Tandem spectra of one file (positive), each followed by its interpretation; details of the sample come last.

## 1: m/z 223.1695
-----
peak_mz:223.1694; ab:264; id:C14H23O2+ (precursor)
peak_mz:207.1381; ab:77; id:C13H19O2+ (CH4 lost)
peak_mz:205.1589; ab:89; id:C14H21O+ (H2O lost)
peak_mz:178.1230; ab:102
peak_mz:167.0341; ab:115
peak_mz:165.0549; ab:276
peak_mz:163.1482; ab:271; id:C12H19+ (C2H4O2 lost)
peak_mz:123.1170; ab:257; id:C9H15+ (C5H8O2 lost)
peak_mz:123.0807; ab:120; id:C8H11O+ (C6H12O lost)
peak_mz:121.1014; ab:145; id:C9H13+ (C5H10O2 lost)
peak_mz:121.0650; ab:197; id:C8H9O+ (C6H14O lost)
peak_mz:119.0858; ab:83; id:C9H11+ (C5H12O2 lost)
peak_mz:119.0493; ab:99; id:C8H7O+ (C6H16O lost)
peak_mz:109.1014; ab:365; id:C8H13+ (C6H10O2 lost)
peak_mz:107.0857; ab:383; id:C8H11+ (C6H12O2 lost)
peak_mz:107.0493; ab:147; id:C7H7O+ (C7H16O lost)
peak_mz:95.0856; ab:1000; id:C7H11+ (C7H12O2 lost)
peak_mz:93.0700; ab:308; id:C7H9+ (C7H14O2 lost)
peak_mz:81.0701; ab:586; id:C6H9+ (C8H14O2 lost)
peak_mz:79.0544; ab:131; id:C6H7+ (C8H16O2 lost)
peak_mz:67.0546; ab:99; id:C5H7+ (C9H16O2 lost)
peak_mz:58.0656; ab:136
-----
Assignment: The ion is C14H23O2+. RT = 154 s

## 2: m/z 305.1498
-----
peak_mz:305.1500; ab:56; id:C16H21N2O4+ (precursor)
peak_mz:288.1424; ab:53
peak_mz:287.1392; ab:289; id:C16H19N2O3+ (H2O lost)
peak_mz:269.1281; ab:45; id:C16H17N2O2+ (2 H2O lost)
peak_mz:180.1021; ab:115; id:C10H14NO2+ (C6H7NO2 lost)
peak_mz:161.0791; ab:109
peak_mz:160.0758; ab:1000; id:C10H10NO+ (C6H11NO3 lost)
peak_mz:138.0917; ab:32
peak_mz:131.0495; ab:43; id:C9H7O+ (C7H14N2O3 lost)
-----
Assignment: Likely formula C16H20N2O4 ([M+H]+, ion C16H21N2O4+). Likely class: Indoles and derivatives. RT = 157 s.
Possible structures for C16H20N2O4 [M+H]+ (probability): O=C(O)CCCCC(=O)NCCc1c[nH]c2ccc(O)cc12 (in silico): 20%; something else: 80%

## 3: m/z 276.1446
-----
peak_mz:276.1435; ab:125; id:C12H22NO6+ (precursor)
peak_mz:258.1332; ab:132; id:C12H20NO5+ (H2O lost)
peak_mz:240.1232; ab:181; id:C12H18NO4+ (2 H2O lost)
peak_mz:231.1130; ab:127
peak_mz:230.1382; ab:172; id:C11H20NO4+ (CH2O2 lost)
peak_mz:229.1338; ab:140
peak_mz:223.1330; ab:142
peak_mz:222.1123; ab:128; id:C12H16NO3+ (3 H2O lost)
peak_mz:212.1283; ab:202; id:C11H18NO3+ (CH2O2 + H2O lost)
peak_mz:194.1180; ab:1000; id:C11H16NO2+ (CH6O4 lost)
peak_mz:172.1124; ab:215
peak_mz:166.0865; ab:241; id:C9H12NO2+ (C3H10O4 lost)
peak_mz:132.1022; ab:390; id:C6H14NO2+ (C6H8O4 lost)
peak_mz:130.0866; ab:271; id:C6H12NO2+ (C6H10O4 lost)
peak_mz:127.0392; ab:200; id:C6H7O3+ (C6H15NO3 lost)
peak_mz:126.0552; ab:626; id:C6H8NO2+ (C6H14O4 lost)
peak_mz:120.0810; ab:367; id:C8H10N+ (C4H12O6 lost)
peak_mz:103.0390; ab:187; id:C4H7O3+ (C8H15NO3 lost)
peak_mz:99.0442; ab:162; id:C5H7O2+ (C7H15NO4 lost)
peak_mz:86.0965; ab:864; id:C5H12N+ (C7H10O6 lost)
peak_mz:84.0809; ab:188; id:C5H10N+ (C7H12O6 lost)
peak_mz:84.0445; ab:138; id:C4H6NO+ (C8H16O5 lost)
-----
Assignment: Likely formula C12H21NO6 ([M+H]+, ion C12H22NO6+). RT = 158 s.
Possible structures for C12H21NO6 [M+H]+ (probability): CCC(C)C(NC(=O)CC(C)(O)CC(=O)O)C(=O)O (in silico): 17%; something else: 83%

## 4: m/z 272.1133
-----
peak_mz:238.0792; ab:62
peak_mz:237.0759; ab:415; id:C12H13O5+ (H2O + NH3 lost)
peak_mz:220.0688; ab:59
peak_mz:219.1016; ab:50
peak_mz:219.0654; ab:442; id:C12H11O4+ (2 H2O + NH3 lost)
peak_mz:210.0845; ab:123
peak_mz:209.0812; ab:1000; id:C11H13O4+ (CH5NO2 lost)
peak_mz:192.0739; ab:36
peak_mz:191.0706; ab:332; id:C11H11O3+ (CH7NO3 lost)
peak_mz:177.0549; ab:187; id:C10H9O3+ (C2H9NO3 lost)
peak_mz:127.0756; ab:36
peak_mz:126.0916; ab:51
-----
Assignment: Likely formula C12H14O6 ([M+NH4]+, ion C12H18NO6+). RT = 160 s

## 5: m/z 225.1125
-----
peak_mz:209.1176; ab:83
peak_mz:208.0972; ab:68
peak_mz:207.1384; ab:135
peak_mz:194.1180; ab:101
peak_mz:191.1070; ab:229
peak_mz:181.1226; ab:164; id:C11H17O2+ (CO2 lost)
peak_mz:179.1069; ab:182; id:C11H15O2+ (CH2O2 lost)
peak_mz:167.1068; ab:69; id:C10H15O2+ (C2H2O2 lost)
peak_mz:165.0912; ab:126; id:C10H13O2+ (C2H4O2 lost)
peak_mz:163.1118; ab:220; id:C11H15O+ (CH2O3 lost)
peak_mz:161.0963; ab:167; id:C11H13O+ (CH2O2 + H2O lost)
peak_mz:149.0963; ab:179; id:C10H13O+ (C2H4O3 lost)
peak_mz:145.1014; ab:59; id:C11H13+ (CH4O4 lost)
peak_mz:137.0965; ab:117; id:C9H13O+ (C3H4O3 lost)
peak_mz:133.1015; ab:126; id:C10H13+ (C2H4O4 lost)
peak_mz:126.0916; ab:164
peak_mz:123.0806; ab:105; id:C8H11O+ (C4H6O3 lost)
peak_mz:121.1014; ab:1000; id:C9H13+ (C3H4O4 lost)
peak_mz:119.0858; ab:432; id:C9H11+ (C3H6O4 lost)
peak_mz:107.0857; ab:70; id:C8H11+ (C4H6O4 lost)
peak_mz:99.0442; ab:179; id:C5H7O2+ (C7H10O2 lost)
peak_mz:93.0700; ab:79; id:C7H9+ (C5H8O4 lost)
-----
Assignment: The ion is C12H17O4+. RT = 162 s

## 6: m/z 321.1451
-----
peak_mz:303.1707; ab:63
peak_mz:182.0816; ab:867; id:C9H12NO3+ (C7H9NO2 lost)
peak_mz:180.1022; ab:73; id:C10H14NO2+ (C6H7NO3 lost)
peak_mz:164.0707; ab:1000; id:C9H10NO2+ (C7H11NO3 lost)
peak_mz:136.0761; ab:77; id:C8H10NO+ (C8H11NO4 lost)
peak_mz:124.0760; ab:213; id:C7H10NO+ (C9H11NO4 lost)
-----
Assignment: The ion is C16H21N2O5+. RT = 162 s

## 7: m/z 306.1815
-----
peak_mz:306.1817; ab:1000; id:C16H24N3O3+ (precursor)
peak_mz:290.1584; ab:65
peak_mz:289.1549; ab:301; id:C16H21N2O3+ (NH3 lost)
peak_mz:261.1233; ab:59; id:C14H17N2O3+ (C2H7N lost)
peak_mz:253.1437; ab:80
peak_mz:235.1330; ab:113; id:C14H19O3+ (C2H5N3 lost)
peak_mz:232.1209; ab:59; id:C13H16N2O2+•
peak_mz:229.0975; ab:66; id:C13H13N2O2+ (C3H11NO lost)
peak_mz:211.1332; ab:98; id:C12H19O3+ (C4H5N3 lost)
peak_mz:182.0816; ab:124; id:C9H12NO3+ (C7H12N2 lost)
peak_mz:181.0974; ab:71; id:C9H13N2O2+ (C7H11NO lost)
peak_mz:180.1022; ab:167; id:C10H14NO2+ (C6H10N2O lost)
peak_mz:169.0971; ab:49; id:C8H13N2O2+ (C8H11NO lost)
peak_mz:167.0817; ab:204; id:C8H11N2O2+ (C8H13NO lost)
peak_mz:165.0742; ab:54
peak_mz:164.0707; ab:347; id:C9H10NO2+ (C7H14N2O lost)
peak_mz:149.0712; ab:136; id:C8H9N2O+ (C8H15NO2 lost)
peak_mz:138.0917; ab:154; id:C8H12NO+ (C8H12N2O2 lost)
peak_mz:137.0602; ab:73; id:C8H9O2+ (C8H15N3O lost)
peak_mz:136.0761; ab:104; id:C8H10NO+ (C8H14N2O2 lost)
peak_mz:107.0493; ab:67; id:C7H7O+ (C9H17N3O2 lost)
peak_mz:93.0700; ab:49; id:C7H9+
-----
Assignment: Tentative composition C16H24N3O3+. RT = 163 s

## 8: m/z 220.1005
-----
peak_mz:220.0970; ab:154
peak_mz:178.1230; ab:274
peak_mz:172.0969; ab:347; id:C8H14NO3+ (CH4S lost)
peak_mz:162.0551; ab:359
peak_mz:161.1326; ab:113
peak_mz:159.1171; ab:100
peak_mz:150.0585; ab:897; id:C5H12NO2S+ (C4H6O lost)
peak_mz:137.0965; ab:145; id:C9H13O+ (H5NO2S lost)
peak_mz:133.0320; ab:454; id:C5H9O2S+ (C4H9NO lost)
peak_mz:126.0916; ab:162; id:C7H12NO+ (C2H6O2S lost)
peak_mz:119.0857; ab:141; id:C9H11+ (H7NO3S lost)
peak_mz:119.0493; ab:273; id:C8H7O+ (CH11NO2S lost)
peak_mz:109.1013; ab:101; id:C8H13+ (CH5NO3S lost)
peak_mz:109.0651; ab:96; id:C7H9O+ (C2H9NO2S lost)
peak_mz:104.0529; ab:1000; id:C4H10NS+ (C5H8O3 lost)
peak_mz:93.0700; ab:121; id:C7H9+ (C2H9NO3S lost)
peak_mz:91.0543; ab:157; id:C7H7+ (C2H11NO3S lost)
peak_mz:86.0601; ab:169; id:C4H8NO+ (C5H10O2S lost)
peak_mz:81.0701; ab:97; id:C6H9+ (C3H9NO3S lost)
peak_mz:71.0494; ab:166; id:C4H7O+ (C5H11NO2S lost)
peak_mz:58.0656; ab:152; id:C3H8N+ (C6H10O3S lost)
peak_mz:56.0500; ab:238; id:C3H6N+ (C6H12O3S lost)
-----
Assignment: Likely formula C9H17NO3S ([M+H]+, ion C9H18NO3S+). Likely class: Carboxylic acids and derivatives. RT = 163 s.
Possible structures for C9H17NO3S [M+H]+ (probability): Met-C4:0, CCCC(=O)NC(CCSC)C(=O)O: 10%; something else: 90%

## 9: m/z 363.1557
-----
peak_mz:363.1561; ab:119; id:C18H23N2O6+ (precursor)
peak_mz:346.1476; ab:34
peak_mz:345.1453; ab:122; id:C18H21N2O5+ (H2O lost)
peak_mz:335.1604; ab:37
peak_mz:317.1499; ab:62; id:C17H21N2O4+ (CH2O2 lost)
peak_mz:303.1343; ab:93; id:C16H19N2O4+ (C2H4O2 lost)
peak_mz:275.1392; ab:85; id:C15H19N2O3+ (C3H4O3 lost)
peak_mz:195.0849; ab:112
peak_mz:194.0817; ab:1000; id:C10H12NO3+ (C8H11NO3 lost)
peak_mz:182.0817; ab:38
peak_mz:167.0898; ab:44
peak_mz:167.0706; ab:69; id:C9H11O3+ (C9H12N2O3 lost)
peak_mz:166.0865; ab:474; id:C9H12NO2+ (C9H11NO4 lost)
peak_mz:153.0741; ab:35
peak_mz:152.0708; ab:456; id:C8H10NO2+
peak_mz:136.0762; ab:52; id:C8H10NO+
peak_mz:130.0865; ab:56; id:C6H12NO2+
peak_mz:125.0962; ab:42; id:C8H13O+
peak_mz:124.0760; ab:47; id:C7H10NO+
peak_mz:122.0967; ab:36
peak_mz:84.0809; ab:88; id:C5H10N+
peak_mz:81.0337; ab:138; id:C5H5O+
-----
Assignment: Tentative composition C18H23N2O6+. RT = 165 s

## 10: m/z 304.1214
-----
peak_mz:287.1392; ab:40
peak_mz:286.2378; ab:65
peak_mz:182.0815; ab:224; id:C9H12NO3+ (C4H10O2S lost)
peak_mz:180.1021; ab:128; id:C10H14NO2+ (C3H8O3S lost)
peak_mz:164.0707; ab:1000; id:C9H10NO2+ (C4H12O3S lost)
peak_mz:152.0708; ab:84; id:C8H10NO2+ (C5H12O3S lost)
peak_mz:136.0760; ab:234; id:C8H10NO+ (C5H12O4S lost)
peak_mz:124.0760; ab:44; id:C7H10NO+ (C6H12O4S lost)
-----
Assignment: Tentative composition C13H22NO5S+. RT = 166 s

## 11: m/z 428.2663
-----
peak_mz:428.2656; ab:216; id:C23H34N5O3+ (precursor)
peak_mz:411.2398; ab:35
peak_mz:307.2014; ab:45; id:C17H27N2O3+ (C6H7N3 lost)
peak_mz:303.1820; ab:102; id:C16H23N4O2+ (C7H11NO lost)
peak_mz:286.1555; ab:69; id:C16H20N3O2+ (C7H14N2O lost)
peak_mz:273.1232; ab:49; id:C15H17N2O3+ (C8H17N3 lost)
peak_mz:235.1443; ab:35
peak_mz:234.1126; ab:39
peak_mz:182.1179; ab:74; id:C10H16NO2+
peak_mz:180.1024; ab:79; id:C10H14NO2+
peak_mz:136.0761; ab:102; id:C8H10NO+
peak_mz:126.0916; ab:41; id:C7H12NO+
peak_mz:124.0872; ab:35
peak_mz:123.0794; ab:38
peak_mz:123.0748; ab:68
peak_mz:122.0715; ab:1000; id:C6H8N3+
peak_mz:116.0709; ab:69; id:C5H10NO2+
peak_mz:86.0966; ab:166; id:C5H12N+
peak_mz:84.0810; ab:83; id:C5H10N+
peak_mz:83.0856; ab:39
peak_mz:72.0811; ab:131; id:C4H10N+
peak_mz:70.0654; ab:72; id:C4H8N+
-----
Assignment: Tentative composition C23H34N5O3+. RT = 167 s

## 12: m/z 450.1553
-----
peak_mz:450.1552; ab:1000; id:C25H24NO7+ (precursor)
peak_mz:433.1481; ab:63
peak_mz:432.1446; ab:156; id:C25H22NO6+ (H2O lost)
peak_mz:407.1689; ab:63
peak_mz:406.1651; ab:261; id:C24H24NO5+ (CO2 lost)
peak_mz:404.1494; ab:53; id:C24H22NO5+ (CH2O2 lost)
peak_mz:308.0922; ab:44; id:C18H14NO4+ (C7H10O3 lost)
peak_mz:305.1859; ab:44
peak_mz:282.1128; ab:88; id:C17H16NO3+ (C8H8O4 lost)
peak_mz:268.0968; ab:55; id:C16H14NO3+ (C9H10O4 lost)
peak_mz:265.0862; ab:164; id:C17H13O3+ (C8H11NO4 lost)
peak_mz:259.0966; ab:60; id:C15H15O4+ (C10H9NO3 lost)
peak_mz:256.0971; ab:79; id:C15H14NO3+ (C10H10O4 lost)
peak_mz:242.0815; ab:47; id:C14H12NO3+
peak_mz:237.0912; ab:108; id:C16H13O2+
peak_mz:224.0708; ab:130; id:C14H10NO2+
peak_mz:189.0548; ab:54; id:C11H9O3+
peak_mz:180.1022; ab:474; id:C10H14NO2+
peak_mz:158.0601; ab:43; id:C10H8NO+
peak_mz:151.0392; ab:268; id:C8H7O3+
peak_mz:137.0601; ab:108; id:C8H9O2+
peak_mz:108.0445; ab:65; id:C6H6NO+
-----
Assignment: Likely formula C25H23NO7 ([M+H]+, ion C25H24NO7+). RT = 172 s

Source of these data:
Organism: Homo sapiens
Acquired on: Q Exactive
Study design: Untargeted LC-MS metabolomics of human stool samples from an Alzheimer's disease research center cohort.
Sample metadata: material: stool
Project: U19 Stanford ADRC Samples
MassIVE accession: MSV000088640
